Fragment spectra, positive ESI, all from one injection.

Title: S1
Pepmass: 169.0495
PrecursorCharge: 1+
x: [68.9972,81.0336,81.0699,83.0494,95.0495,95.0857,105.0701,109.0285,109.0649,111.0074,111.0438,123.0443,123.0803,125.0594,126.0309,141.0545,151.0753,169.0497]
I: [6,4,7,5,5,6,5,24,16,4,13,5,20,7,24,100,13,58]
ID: Likely formula C8H8O4 ([M+H]+, ion C8H9O4+). (p = 0.95). RT 1.3 min.
Annotated peaks: 68.9972 C3HO2+; 81.0336 C5H5O+; 81.0699 C6H9+; 83.0494 C5H7O+; 95.0495 C6H7O+; 109.0285 C6H5O2+; 111.0074 C5H3O3+; 111.0438 C6H7O2+; 123.0443 C7H7O2+; 125.0594 C7H9O2+; 126.0309 C6H6O3+•; 141.0545 C7H9O3+; 169.0497 C8H9O4+ precursor
Possible structures for C8H8O4 [M+H]+ (probability): 2,6-Dimethoxyquinone, COC1=CC(=O)C=C(OC)C1=O, p=18%; 2,5-Dimethoxy-1,4-benzoquinone, COC1=CC(=O)C(OC)=CC1=O, p=14%; 4,5-dimethoxycyclohexa-3,5-diene-1,2-dione, COC1=CC(=O)C(=O)C=C1OC, p=5%; 3,5-dimethoxycyclohexa-3,5-diene-1,2-dione, COC1=CC(=O)C(=O)C(OC)=C1, p=4%; something else, p=59%

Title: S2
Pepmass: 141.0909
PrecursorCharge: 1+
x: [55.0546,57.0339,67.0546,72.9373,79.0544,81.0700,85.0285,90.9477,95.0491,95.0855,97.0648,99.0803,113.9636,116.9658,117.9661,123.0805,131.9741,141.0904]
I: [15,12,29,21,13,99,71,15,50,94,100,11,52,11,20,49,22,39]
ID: The ion is C8H13O2+. (p = 1.00). RT 1.4 min.
Annotated peaks: 55.0546 C4H7+; 57.0339 C3H5O+; 67.0546 C5H7+; 79.0544 C6H7+; 81.0700 C6H9+; 85.0285 C4H5O2+; 95.0491 C6H7O+; 95.0855 C7H11+; 97.0648 C6H9O+; 99.0803 C6H11O+; 123.0805 C8H11O+; 141.0904 C8H13O2+ precursor

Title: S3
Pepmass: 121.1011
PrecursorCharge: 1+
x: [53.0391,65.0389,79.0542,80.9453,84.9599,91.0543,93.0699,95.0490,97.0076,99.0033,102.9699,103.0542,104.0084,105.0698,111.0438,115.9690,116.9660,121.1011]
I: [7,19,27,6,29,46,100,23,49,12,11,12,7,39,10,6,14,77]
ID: The ion is C9H13+. (p = 1.00). RT 1.4 min.
Annotated peaks: 53.0391 C4H5+; 65.0389 C5H5+; 79.0542 C6H7+; 91.0543 C7H7+; 93.0699 C7H9+; 105.0698 C8H9+

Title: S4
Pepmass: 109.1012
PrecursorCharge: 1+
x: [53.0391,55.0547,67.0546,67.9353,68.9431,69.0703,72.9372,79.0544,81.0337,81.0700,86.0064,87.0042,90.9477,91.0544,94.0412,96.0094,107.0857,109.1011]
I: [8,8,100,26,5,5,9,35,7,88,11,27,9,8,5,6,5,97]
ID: The ion is C8H13+. (p = 1.00). RT 1.4 min.
Annotated peaks: 53.0391 C4H5+; 55.0547 C4H7+; 67.0546 C5H7+; 69.0703 C5H9+; 79.0544 C6H7+; 81.0700 C6H9+; 109.1011 C8H13+ precursor

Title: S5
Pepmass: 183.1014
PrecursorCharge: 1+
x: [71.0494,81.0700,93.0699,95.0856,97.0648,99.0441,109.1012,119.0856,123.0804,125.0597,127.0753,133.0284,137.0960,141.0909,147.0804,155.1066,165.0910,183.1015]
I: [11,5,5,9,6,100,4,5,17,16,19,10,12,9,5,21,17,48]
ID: The ion is C10H15O3+. (p = 1.00). RT 1.4 min.
Annotated peaks: 71.0494 C4H7O+; 81.0700 C6H9+; 93.0699 C7H9+; 95.0856 C7H11+; 97.0648 C6H9O+; 99.0441 C5H7O2+; 109.1012 C8H13+; 119.0856 C9H11+; 123.0804 C8H11O+; 125.0597 C7H9O2+; 127.0753 C7H11O2+; 137.0960 C9H13O+; 141.0909 C8H13O2+; 147.0804 C10H11O+; 155.1066 C9H15O2+; 165.0910 C10H13O2+; 183.1015 C10H15O3+ precursor

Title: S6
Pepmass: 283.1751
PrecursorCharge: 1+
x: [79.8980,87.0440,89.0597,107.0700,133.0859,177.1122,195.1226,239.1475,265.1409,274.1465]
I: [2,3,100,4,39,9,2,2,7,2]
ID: Putatively Hexaethylene glycol (C12H26O7, [M+H]+): OCCOCCOCCOCCOCCOCCO. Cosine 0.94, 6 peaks. RT 1.5 min.
Annotated peaks: 87.0440 C4H7O2+; 89.0597 C4H9O2+ (piece *CCOCCO); 133.0859 C6H13O3+ (piece *CCOCCOCCO); 177.1122 C8H17O4+ (piece *CCOCCOCCOCCO); 195.1226 C8H19O5+ (piece *OCCOCCOCCOCCO)

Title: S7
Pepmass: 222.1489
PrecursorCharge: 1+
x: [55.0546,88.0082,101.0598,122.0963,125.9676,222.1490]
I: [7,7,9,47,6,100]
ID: The ion is C13H20NO2+. (p = 0.99). RT 1.5 min.
Annotated peaks: 55.0546 C4H7+; 101.0598 C5H9O2+; 122.0963 C8H12N+; 222.1490 C13H20NO2+ precursor

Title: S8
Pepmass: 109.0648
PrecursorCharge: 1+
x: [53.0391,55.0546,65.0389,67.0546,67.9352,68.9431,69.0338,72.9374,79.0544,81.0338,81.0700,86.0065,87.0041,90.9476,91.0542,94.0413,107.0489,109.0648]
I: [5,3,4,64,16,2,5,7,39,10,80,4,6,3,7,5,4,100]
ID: The ion is C7H9O+. (p = 1.00). RT 1.5 min.
Annotated peaks: 53.0391 C4H5+; 65.0389 C5H5+; 67.0546 C5H7+; 69.0338 C4H5O+; 79.0544 C6H7+; 81.0338 C5H5O+; 81.0700 C6H9+; 91.0542 C7H7+; 109.0648 C7H9O+ precursor

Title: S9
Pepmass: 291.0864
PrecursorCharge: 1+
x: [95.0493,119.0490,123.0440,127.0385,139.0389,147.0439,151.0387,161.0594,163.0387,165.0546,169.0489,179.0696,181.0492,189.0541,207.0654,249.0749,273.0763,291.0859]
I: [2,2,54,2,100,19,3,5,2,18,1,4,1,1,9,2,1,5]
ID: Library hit: epicatechin; C15H14O6; [M+H]+; Oc1cc(O)c2c(c1)OC(c1ccc(O)c(O)c1)C(O)C2. Could also be 3`,4,4`,5,7-Pentahydroxyflavan (Oc1cc(O)c2c(c1)OC(c1ccc(O)c(O)c1)CC2O). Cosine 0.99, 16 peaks. RT 1.5 min.
Annotated peaks: 95.0493 C6H7O+; 119.0490 C8H7O+; 123.0440 C7H7O2+; 139.0389 C7H7O3+; 147.0439 C9H7O2+; 151.0387 C8H7O3+; 161.0594 C10H9O2+; 163.0387 C9H7O3+; 165.0546 C9H9O3+; 169.0489 C8H9O4+; 179.0696 C10H11O3+; 181.0492 C9H9O4+; 189.0541 C11H9O3+; 207.0654 C11H11O4+; 249.0749 C13H13O5+; 273.0763 C15H13O5+; 291.0859 C15H15O6+ precursor

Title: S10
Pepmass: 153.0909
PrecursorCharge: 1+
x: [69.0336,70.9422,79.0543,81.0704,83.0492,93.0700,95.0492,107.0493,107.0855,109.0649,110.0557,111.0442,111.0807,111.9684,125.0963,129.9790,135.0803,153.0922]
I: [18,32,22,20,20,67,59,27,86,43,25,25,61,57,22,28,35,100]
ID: The ion is C9H13O2+. (p = 1.00). RT 1.6 min.
Annotated peaks: 69.0336 C4H5O+; 79.0543 C6H7+; 81.0704 C6H9+; 83.0492 C5H7O+; 93.0700 C7H9+; 95.0492 C6H7O+; 107.0493 C7H7O+; 107.0855 C8H11+; 109.0649 C7H9O+; 111.0442 C6H7O2+; 111.0807 C7H11O+; 125.0963 C8H13O+; 135.0803 C9H11O+; 153.0922 C9H13O2+ precursor

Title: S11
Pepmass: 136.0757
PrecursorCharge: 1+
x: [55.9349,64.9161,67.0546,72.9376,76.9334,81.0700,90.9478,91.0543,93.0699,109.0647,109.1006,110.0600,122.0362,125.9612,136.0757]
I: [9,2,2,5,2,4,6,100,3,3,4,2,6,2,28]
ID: The ion is C8H10NO+. (p = 1.00). RT 1.6 min.
Annotated peaks: 91.0543 C7H7+; 136.0757 C8H10NO+ precursor

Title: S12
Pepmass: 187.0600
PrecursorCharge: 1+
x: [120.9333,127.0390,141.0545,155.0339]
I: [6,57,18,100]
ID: Likely formula C8H10O5 ([M+H]+, ion C8H11O5+). (p = 0.96). RT 1.6 min.
Annotated peaks: 127.0390 C6H7O3+; 141.0545 C7H9O3+; 155.0339 C7H7O4+
Possible structures for C8H10O5 [M+H]+ (probability): 5,6-dimethoxybenzene-1,2,4-triol, COc1c(O)cc(O)c(O)c1OC, p=8%; 3,6-dimethoxybenzene-1,2,4-triol, COc1cc(O)c(OC)c(O)c1O (in silico), p=7%; 2,4-dimethoxybenzene-1,3,5-triol, COc1c(O)cc(O)c(OC)c1O, p=4%; 4R-Talactone B, COC(=O)CC1=C(O)C(=O)OC1C, p=4%; something else, p=77%

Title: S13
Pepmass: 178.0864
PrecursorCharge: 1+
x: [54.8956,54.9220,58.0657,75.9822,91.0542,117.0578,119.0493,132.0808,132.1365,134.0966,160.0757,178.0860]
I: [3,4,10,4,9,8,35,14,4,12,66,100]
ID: The ion is C10H12NO2+. (p = 0.99). RT 1.7 min.
Annotated peaks: 58.0657 C3H8N+; 91.0542 C7H7+; 117.0578 C8H7N+•; 119.0493 C8H7O+; 132.0808 C9H10N+; 134.0966 C9H12N+; 160.0757 C10H10NO+; 178.0860 C10H12NO2+ precursor

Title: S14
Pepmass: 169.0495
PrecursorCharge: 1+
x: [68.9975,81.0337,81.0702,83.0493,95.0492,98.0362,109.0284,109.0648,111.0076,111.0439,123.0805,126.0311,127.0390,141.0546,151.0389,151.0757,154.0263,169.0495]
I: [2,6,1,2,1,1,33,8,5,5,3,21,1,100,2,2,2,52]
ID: The ion is C8H9O4+. (p = 1.00). RT 1.7 min.
Annotated peaks: 81.0337 C5H5O+; 109.0284 C6H5O2+; 111.0076 C5H3O3+; 111.0439 C6H7O2+; 126.0311 C6H6O3+•; 141.0546 C7H9O3+; 169.0495 C8H9O4+ precursor

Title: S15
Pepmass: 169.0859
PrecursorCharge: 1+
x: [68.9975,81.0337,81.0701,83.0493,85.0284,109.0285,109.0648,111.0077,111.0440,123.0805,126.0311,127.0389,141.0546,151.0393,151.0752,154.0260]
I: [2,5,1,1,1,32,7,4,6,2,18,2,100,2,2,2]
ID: Likely formula C9H12O3 ([M+H]+, ion C9H13O3+). (p = 0.83). RT 1.7 min.
Annotated peaks: 81.0337 C5H5O+; 109.0285 C6H5O2+; 109.0648 C7H9O+; 111.0077 C5H3O3+; 111.0440 C6H7O2+; 126.0311 C6H6O3+•; 141.0546 C7H9O3+

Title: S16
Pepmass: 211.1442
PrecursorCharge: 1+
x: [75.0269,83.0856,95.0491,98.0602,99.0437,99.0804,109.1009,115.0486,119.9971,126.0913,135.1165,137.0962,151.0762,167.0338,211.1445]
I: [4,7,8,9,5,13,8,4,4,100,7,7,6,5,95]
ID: The ion is C11H19N2O2+. (p = 0.99). RT 1.7 min.
Annotated peaks: 83.0856 C6H11+; 95.0491 C6H7O+; 98.0602 C5H8NO+; 99.0437 C5H7O2+; 99.0804 C6H11O+; 109.1009 C8H13+; 126.0913 C7H12NO+; 135.1165 C10H15+; 137.0962 C9H13O+; 151.0762 C9H11O2+; 211.1445 C11H19N2O2+ precursor
Possible structures for C11H18N2O2 [M+H]+ (probability): 1-[3-(2-oxopyrrolidin-1-yl)propyl]pyrrolidin-2-one, O=C1CCCN1CCCN1CCCC1=O, p=26%; something else, p=74%

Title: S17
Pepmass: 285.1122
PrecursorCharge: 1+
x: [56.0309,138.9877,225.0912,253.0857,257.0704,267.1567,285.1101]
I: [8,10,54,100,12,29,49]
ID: The ion is C17H17O4+. (p = 1.00). RT 1.7 min.
Annotated peaks: 225.0912 C15H13O2+; 253.0857 C16H13O3+; 285.1101 C17H17O4+ precursor

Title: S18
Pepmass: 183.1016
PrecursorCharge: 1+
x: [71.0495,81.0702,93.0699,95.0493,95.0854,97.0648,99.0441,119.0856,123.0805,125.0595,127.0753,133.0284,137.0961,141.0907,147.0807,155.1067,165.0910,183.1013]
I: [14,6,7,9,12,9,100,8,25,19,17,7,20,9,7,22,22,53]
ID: Likely formula C10H14O3 ([M+H]+, ion C10H15O3+). (p = 0.86). RT 1.8 min.
Annotated peaks: 71.0495 C4H7O+; 81.0702 C6H9+; 93.0699 C7H9+; 95.0493 C6H7O+; 95.0854 C7H11+; 97.0648 C6H9O+; 99.0441 C5H7O2+; 119.0856 C9H11+; 123.0805 C8H11O+; 125.0595 C7H9O2+; 127.0753 C7H11O2+; 137.0961 C9H13O+; 141.0907 C8H13O2+; 147.0807 C10H11O+; 155.1067 C9H15O2+; 165.0910 C10H13O2+; 183.1013 C10H15O3+ precursor

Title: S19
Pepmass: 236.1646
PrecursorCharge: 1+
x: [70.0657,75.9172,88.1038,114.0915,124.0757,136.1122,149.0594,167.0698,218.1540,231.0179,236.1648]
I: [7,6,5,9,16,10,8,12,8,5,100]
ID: The ion is C14H22NO2+. (p = 0.99). RT 1.9 min.
Annotated peaks: 70.0657 C4H8N+; 114.0915 C6H12NO+; 124.0757 C7H10NO+; 136.1122 C9H14N+; 149.0594 C9H9O2+; 218.1540 C14H20NO+; 236.1648 C14H22NO2+ precursor

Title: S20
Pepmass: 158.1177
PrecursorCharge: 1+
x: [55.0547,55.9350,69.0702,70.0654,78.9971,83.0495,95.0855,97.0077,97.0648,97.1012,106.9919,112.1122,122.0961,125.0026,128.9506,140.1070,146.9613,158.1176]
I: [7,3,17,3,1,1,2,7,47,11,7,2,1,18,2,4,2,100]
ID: The ion is C8H16NO2+. (p = 1.00). RT 1.9 min.
Annotated peaks: 55.0547 C4H7+; 69.0702 C5H9+; 70.0654 C4H8N+; 95.0855 C7H11+; 97.0648 C6H9O+; 97.1012 C7H13+; 112.1122 C7H14N+; 140.1070 C8H14NO+; 158.1176 C8H16NO2+ precursor

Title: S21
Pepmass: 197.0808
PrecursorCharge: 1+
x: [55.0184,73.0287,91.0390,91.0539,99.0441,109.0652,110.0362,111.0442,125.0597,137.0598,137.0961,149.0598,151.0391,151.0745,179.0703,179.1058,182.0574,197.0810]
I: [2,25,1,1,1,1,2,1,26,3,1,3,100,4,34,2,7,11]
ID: The ion is C10H13O4+. (p = 1.00). RT 2.0 min.
Annotated peaks: 73.0287 C3H5O2+; 125.0597 C7H9O2+; 151.0391 C8H7O3+; 179.0703 C10H11O3+; 197.0810 C10H13O4+ precursor

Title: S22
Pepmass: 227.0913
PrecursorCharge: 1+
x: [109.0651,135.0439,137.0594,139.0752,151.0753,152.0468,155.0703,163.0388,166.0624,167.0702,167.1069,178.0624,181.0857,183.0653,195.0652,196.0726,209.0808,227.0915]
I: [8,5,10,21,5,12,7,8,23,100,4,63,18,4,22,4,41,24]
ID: Likely formula C11H14O5 ([M+H]+, ion C11H15O5+). (p = 0.82). RT 2.1 min.
Annotated peaks: 109.0651 C7H9O+; 135.0439 C8H7O2+; 137.0594 C8H9O2+; 139.0752 C8H11O2+; 151.0753 C9H11O2+; 152.0468 C8H8O3+•; 155.0703 C8H11O3+; 163.0388 C9H7O3+; 166.0624 C9H10O3+•; 167.0702 C9H11O3+; 178.0624 C10H10O3+•; 181.0857 C10H13O3+; 183.0653 C9H11O4+; 195.0652 C10H11O4+; 209.0808 C11H13O4+; 227.0915 C11H15O5+ precursor

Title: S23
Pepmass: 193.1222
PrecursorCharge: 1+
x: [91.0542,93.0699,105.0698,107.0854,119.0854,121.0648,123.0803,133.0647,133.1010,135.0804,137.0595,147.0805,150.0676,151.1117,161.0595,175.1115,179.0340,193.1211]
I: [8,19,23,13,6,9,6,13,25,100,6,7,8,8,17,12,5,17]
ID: The ion is C12H17O2+. (p = 1.00). RT 2.2 min.
Annotated peaks: 91.0542 C7H7+; 93.0699 C7H9+; 105.0698 C8H9+; 107.0854 C8H11+; 119.0854 C9H11+; 121.0648 C8H9O+; 123.0803 C8H11O+; 133.0647 C9H9O+; 133.1010 C10H13+; 135.0804 C9H11O+; 137.0595 C8H9O2+; 147.0805 C10H11O+; 151.1117 C10H15O+; 175.1115 C12H15O+; 193.1211 C12H17O2+ precursor

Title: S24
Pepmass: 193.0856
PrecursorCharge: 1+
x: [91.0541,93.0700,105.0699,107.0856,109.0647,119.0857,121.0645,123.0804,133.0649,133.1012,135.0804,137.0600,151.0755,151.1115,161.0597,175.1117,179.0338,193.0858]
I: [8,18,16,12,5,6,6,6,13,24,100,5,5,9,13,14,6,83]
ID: The ion is C11H13O3+. (p = 1.00). RT 2.2 min.
Annotated peaks: 91.0541 C7H7+; 93.0700 C7H9+; 105.0699 C8H9+; 107.0856 C8H11+; 109.0647 C7H9O+; 119.0857 C9H11+; 121.0645 C8H9O+; 123.0804 C8H11O+; 133.0649 C9H9O+; 135.0804 C9H11O+; 137.0600 C8H9O2+; 151.0755 C9H11O2+; 161.0597 C10H9O2+; 193.0858 C11H13O3+ precursor

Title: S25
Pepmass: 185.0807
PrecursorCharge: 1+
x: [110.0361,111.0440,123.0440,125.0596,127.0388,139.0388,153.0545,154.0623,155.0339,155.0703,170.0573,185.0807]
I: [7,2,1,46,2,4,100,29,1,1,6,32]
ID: [M+H]+, C9H12O4, COc1cc(O)cc(OC)c1OC, 3,4,5-Trimethoxyphenol [level 2] Stereochemistry is not determined. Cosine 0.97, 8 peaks. RT 2.2 min.
Annotated peaks: 111.0440 C6H7O2+; 123.0440 C7H7O2+; 125.0596 C7H9O2+; 127.0388 C6H7O3+; 139.0388 C7H7O3+; 153.0545 C8H9O3+; 154.0623 C8H10O3+•; 155.0339 C7H7O4+; 155.0703 C8H11O3+; 185.0807 C9H13O4+ precursor

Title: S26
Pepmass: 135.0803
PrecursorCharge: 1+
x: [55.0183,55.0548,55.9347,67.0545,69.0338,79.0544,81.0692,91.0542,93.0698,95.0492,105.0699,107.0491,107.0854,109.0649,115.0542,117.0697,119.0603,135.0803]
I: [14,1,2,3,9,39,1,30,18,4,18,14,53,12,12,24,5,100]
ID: The ion is C9H11O+. (p = 1.00). RT 2.2 min.
Annotated peaks: 55.0183 C3H3O+; 67.0545 C5H7+; 69.0338 C4H5O+; 79.0544 C6H7+; 91.0542 C7H7+; 93.0698 C7H9+; 95.0492 C6H7O+; 105.0699 C8H9+; 107.0491 C7H7O+; 107.0854 C8H11+; 109.0649 C7H9O+; 117.0697 C9H9+; 135.0803 C9H11O+ precursor

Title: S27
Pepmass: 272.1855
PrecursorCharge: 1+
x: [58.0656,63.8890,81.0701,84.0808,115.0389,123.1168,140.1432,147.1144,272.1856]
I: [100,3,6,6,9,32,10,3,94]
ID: The ion is C14H26NO4+. (p = 1.00). RT 2.2 min.
Annotated peaks: 58.0656 C3H8N+; 81.0701 C6H9+; 84.0808 C5H10N+; 115.0389 C5H7O3+; 123.1168 C9H15+; 140.1432 C9H18N+; 272.1856 C14H26NO4+ precursor

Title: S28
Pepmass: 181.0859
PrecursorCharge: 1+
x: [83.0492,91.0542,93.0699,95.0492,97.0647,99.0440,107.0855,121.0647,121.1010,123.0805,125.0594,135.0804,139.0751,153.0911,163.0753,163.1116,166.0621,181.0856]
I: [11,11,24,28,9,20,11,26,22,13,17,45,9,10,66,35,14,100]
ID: The ion is C10H13O3+. (p = 1.00). RT 2.2 min.
Annotated peaks: 83.0492 C5H7O+; 91.0542 C7H7+; 93.0699 C7H9+; 95.0492 C6H7O+; 97.0647 C6H9O+; 99.0440 C5H7O2+; 107.0855 C8H11+; 121.0647 C8H9O+; 123.0805 C8H11O+; 125.0594 C7H9O2+; 135.0804 C9H11O+; 139.0751 C8H11O2+; 153.0911 C9H13O2+; 163.0753 C10H11O2+; 166.0621 C9H10O3+•; 181.0856 C10H13O3+ precursor

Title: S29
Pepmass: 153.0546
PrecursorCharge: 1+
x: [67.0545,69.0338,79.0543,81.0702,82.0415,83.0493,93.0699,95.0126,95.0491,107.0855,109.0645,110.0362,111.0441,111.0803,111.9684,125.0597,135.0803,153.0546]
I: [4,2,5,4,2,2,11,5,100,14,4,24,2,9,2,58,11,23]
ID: The ion is C8H9O3+. Possibly formed in the source. (p = 1.00). RT 2.2 min.
Annotated peaks: 67.0545 C5H7+; 79.0543 C6H7+; 81.0702 C6H9+; 95.0126 C5H3O2+; 95.0491 C6H7O+; 109.0645 C7H9O+; 110.0362 C6H6O2+•; 125.0597 C7H9O2+; 153.0546 C8H9O3+ precursor

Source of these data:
Source given for the study: environmental samples
Mass spectrometer: Q Exactive
Method: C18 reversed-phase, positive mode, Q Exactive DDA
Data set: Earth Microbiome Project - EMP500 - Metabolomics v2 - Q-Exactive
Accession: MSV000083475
